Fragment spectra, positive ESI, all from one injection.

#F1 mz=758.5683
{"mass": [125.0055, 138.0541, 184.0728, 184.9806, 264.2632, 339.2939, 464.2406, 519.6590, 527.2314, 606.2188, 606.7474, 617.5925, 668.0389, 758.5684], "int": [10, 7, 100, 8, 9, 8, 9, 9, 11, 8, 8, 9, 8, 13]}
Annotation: Level 3: PC 34:2 | C42H80NO8P | [M+H]+. Retention 6.7 min.
Peaks:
758.5684: C42H81NO8P+ precursor
464.2406: C21H39NO8P+
138.0541: C7H8NO2+

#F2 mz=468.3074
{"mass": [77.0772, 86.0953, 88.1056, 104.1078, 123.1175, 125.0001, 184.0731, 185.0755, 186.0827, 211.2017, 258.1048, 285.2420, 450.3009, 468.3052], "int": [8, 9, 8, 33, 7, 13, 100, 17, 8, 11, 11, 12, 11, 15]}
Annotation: [M+H]+ of LPC 14:0, C22H46NO7P (rule-based lipid annotation). Retention 6.2 min.
Peaks:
468.3052: C22H47NO7P+ precursor
450.3009: C22H45NO6P+ loss of H2O
285.2420: C17H33O3+
125.0001: C2H6O4P+
123.1175: C9H15+
104.1078: C5H14NO+
86.0953: C5H12N+

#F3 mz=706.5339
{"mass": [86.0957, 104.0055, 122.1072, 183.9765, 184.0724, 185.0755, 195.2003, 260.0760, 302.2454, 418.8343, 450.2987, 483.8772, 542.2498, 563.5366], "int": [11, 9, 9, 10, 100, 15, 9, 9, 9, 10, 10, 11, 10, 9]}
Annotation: phosphatidylcholine; PC 30:0; C38H76NO8P; [M+H]+. Retention 7.5 min.
Peaks:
563.5366: C37H71O3+
450.2987: C22H45NO6P+
86.0957: C5H12N+

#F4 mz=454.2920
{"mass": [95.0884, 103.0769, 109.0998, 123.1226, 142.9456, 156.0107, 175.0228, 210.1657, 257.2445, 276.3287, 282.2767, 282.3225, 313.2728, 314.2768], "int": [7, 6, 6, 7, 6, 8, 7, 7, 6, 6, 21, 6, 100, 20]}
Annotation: LPE 16:0, C21H44NO7P, [M+H]+; lysophosphatidylethanolamine by its class-specific fragments. Retention 6.7 min.
Peaks:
313.2728: C19H37O3+

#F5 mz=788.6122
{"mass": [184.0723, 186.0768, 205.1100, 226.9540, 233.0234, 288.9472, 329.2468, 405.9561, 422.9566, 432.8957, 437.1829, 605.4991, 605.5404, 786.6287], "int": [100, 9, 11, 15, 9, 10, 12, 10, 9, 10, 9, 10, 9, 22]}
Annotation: phosphatidylcholine; PC 36:1; C44H86NO8P; [M+H]+. Retention 10.7 min.
Peaks:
329.2468: C22H33O2+
205.1100: C12H15NO2+•

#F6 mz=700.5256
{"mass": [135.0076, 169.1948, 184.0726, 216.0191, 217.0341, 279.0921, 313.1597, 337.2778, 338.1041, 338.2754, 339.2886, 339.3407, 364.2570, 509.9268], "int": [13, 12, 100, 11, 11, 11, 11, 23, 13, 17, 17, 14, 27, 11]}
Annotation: Ion formula probably C39H75NO7P+. Retention 7.8 min.
Peaks:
339.2886: C21H39O3+
337.2778: C24H35N+•
169.1948: C12H25+

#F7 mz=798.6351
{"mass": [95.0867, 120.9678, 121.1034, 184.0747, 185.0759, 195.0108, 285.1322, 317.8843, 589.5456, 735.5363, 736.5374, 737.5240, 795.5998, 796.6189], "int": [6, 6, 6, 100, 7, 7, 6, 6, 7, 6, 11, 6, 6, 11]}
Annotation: [M+H]+ of PC O-38:3, C46H88NO7P (rule-based lipid annotation). Retention 9.8 min.
Peaks:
120.9678: C2H2O4P+

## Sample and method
Species: Homo sapiens
MS platform: maXis
Study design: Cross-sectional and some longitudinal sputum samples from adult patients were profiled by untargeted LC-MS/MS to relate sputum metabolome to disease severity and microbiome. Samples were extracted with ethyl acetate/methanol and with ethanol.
This injection: method: C18 reversed-phase, positive ESI, maXis qTOF; material: sputum
Study: Cross Sectional CF Sputum Samples
Tags: cystic fibrosis, sputum
